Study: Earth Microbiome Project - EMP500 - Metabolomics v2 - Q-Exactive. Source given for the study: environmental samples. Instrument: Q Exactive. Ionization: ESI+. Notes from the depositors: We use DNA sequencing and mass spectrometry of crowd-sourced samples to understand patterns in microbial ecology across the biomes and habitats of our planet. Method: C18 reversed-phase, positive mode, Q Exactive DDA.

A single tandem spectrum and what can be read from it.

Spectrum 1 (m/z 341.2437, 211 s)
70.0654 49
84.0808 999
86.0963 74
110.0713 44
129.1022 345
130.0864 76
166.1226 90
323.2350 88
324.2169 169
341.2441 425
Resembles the [M+H]+ spectrum of FA 12:2 amide of lysine (m/z 325.2486); the precursor differs by +O. Formula C18H32N2O4, [M+H]+. Treat the relationship as a lead only.
Fragment ions: 341.2441 C18H33N2O4+ (precursor); 324.2169 C18H30NO4+; 130.0864 C6H12NO2+; 129.1022 C6H13N2O+; 86.0963 C5H12N+; 84.0808 C5H10N+
